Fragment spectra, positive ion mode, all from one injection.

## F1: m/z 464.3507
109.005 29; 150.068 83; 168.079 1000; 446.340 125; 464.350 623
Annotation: Composition C24H51NO5P+; not identified further. Estimated probability 0.99. Retention time: 5.5 min.
Annotated peaks: 168.079: C5H15NO3P+ | 446.340: C24H49NO4P+ | 464.350: C24H51NO5P+ (precursor)

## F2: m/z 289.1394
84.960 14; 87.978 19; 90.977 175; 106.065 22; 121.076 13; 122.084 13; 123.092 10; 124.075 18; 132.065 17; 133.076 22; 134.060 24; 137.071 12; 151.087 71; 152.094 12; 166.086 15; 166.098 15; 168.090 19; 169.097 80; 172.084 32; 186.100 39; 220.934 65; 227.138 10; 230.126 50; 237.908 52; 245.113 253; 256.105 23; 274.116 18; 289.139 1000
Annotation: Ion C12H21N2O6+, likely [M+H]+ of C12H20N2O6; structure open. Estimated probability 0.94. Retention time: 0.6 min.
Annotated peaks: 106.065: C7H8N+ | 121.076: C7H9N2+ | 124.075: C7H10NO+ | 132.065: C5H10NO3+ | 133.076: C8H9N2+ | 134.060: C8H8NO+ | 137.071: C7H9N2O+ | 151.087: C8H11N2O+ | 166.086: C9H12NO2+ | 169.097: C8H13N2O2+ | 245.113: C10H17N2O5+ | 289.139: C12H21N2O6+ (precursor)
Structure candidates for C12H20N2O6 [M+H]+, most likely first: COC1=C(NC(C(=O)O)C(C)O)CC(O)(CO)CC1=N, p=45% | CN=C1CC(O)(CO)CC(NC(C(=O)O)C(C)O)=C1O (in silico), p=3% | other, p=52%

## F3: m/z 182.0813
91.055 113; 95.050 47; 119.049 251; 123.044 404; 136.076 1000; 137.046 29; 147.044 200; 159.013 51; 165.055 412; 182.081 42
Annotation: Composition C9H12NO3+; not identified further. Estimated probability 1.00. Retention time: 0.8 min.
Annotated peaks: 91.055: C7H7+ | 95.050: C6H7O+ | 119.049: C8H7O+ | 123.044: C7H7O2+ | 136.076: C8H10NO+ | 147.044: C9H7O2+ | 165.055: C9H9O3+ | 182.081: C9H12NO3+ (precursor)

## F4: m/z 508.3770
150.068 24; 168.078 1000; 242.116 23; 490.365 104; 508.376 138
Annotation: Ion C26H55NO6P+, likely [M+H]+ of C26H54NO6P; structure open. Estimated probability 0.84. Retention time: 6.6 min.
Annotated peaks: 168.078: C5H15NO3P+ | 490.365: C26H53NO5P+ | 508.376: C26H55NO6P+ (precursor)
Structure candidates for C26H54NO6P [M+H]+, most likely first: CCCCCCCCCCCCCCCCCC(=O)OCC(O)COP(=O)([O-])CC[N+](C)(C)C (in silico), p=14% | CCCCCCCCCCCCCCCCOCC(COP(=O)([O-])CC[N+](C)(C)C)OC(C)=O, p=5% | other, p=81%

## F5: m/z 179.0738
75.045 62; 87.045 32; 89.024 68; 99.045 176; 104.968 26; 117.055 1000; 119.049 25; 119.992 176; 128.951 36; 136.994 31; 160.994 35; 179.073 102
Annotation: C7H14O3S, [M+H]+: C[S+](C)CCC(O)CC(=O)[O-] or an isomer (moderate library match). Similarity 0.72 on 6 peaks. Retention time: 0.6 min.
Annotated peaks: 75.045: C3H7O2+ | 87.045: C4H7O2+ | 89.024: C3H5O3+ | 99.045: C5H7O2+ | 117.055: C5H9O3+ | 179.073: C7H15O3S+ (precursor)

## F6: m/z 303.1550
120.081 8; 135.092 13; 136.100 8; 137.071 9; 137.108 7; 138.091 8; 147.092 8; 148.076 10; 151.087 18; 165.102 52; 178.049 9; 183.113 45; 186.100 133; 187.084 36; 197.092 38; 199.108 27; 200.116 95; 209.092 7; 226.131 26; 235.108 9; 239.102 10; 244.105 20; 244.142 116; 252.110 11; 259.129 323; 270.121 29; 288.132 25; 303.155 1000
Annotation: Ion C13H23N2O6+, likely [M+H]+ of C13H22N2O6; structure open. Estimated probability 1.00. Retention time: 0.8 min.
Annotated peaks: 135.092: C8H11N2+ | 151.087: C8H11N2O+ | 165.102: C9H13N2O+ | 183.113: C9H15N2O2+ | 197.092: C9H13N2O3+ | 199.108: C9H15N2O3+ | 259.129: C11H19N2O5+ | 303.155: C13H23N2O6+ (precursor)
Structure candidates for C13H22N2O6 [M+H]+, most likely first: CN=C1CC(O)(CO)CC(NC(C(=O)O)C(C)O)=C1OC, p=39% | COC1=C(NCC(C)O)CC(O)(CO)CC1=NCC(=O)O, p=14% | Palythinol, COC1=C(NC(C)CO)CC(O)(CO)CC1=NCC(=O)O, p=10% | other, p=37%

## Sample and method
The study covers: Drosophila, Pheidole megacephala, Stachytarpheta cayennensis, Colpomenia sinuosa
Instrument: Q Exactive
Latitude and longitude as deposited: 21.64 N, 158.07 W
Extract: methanol-water (4:1)
Method: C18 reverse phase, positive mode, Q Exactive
Material: insect
Dataset: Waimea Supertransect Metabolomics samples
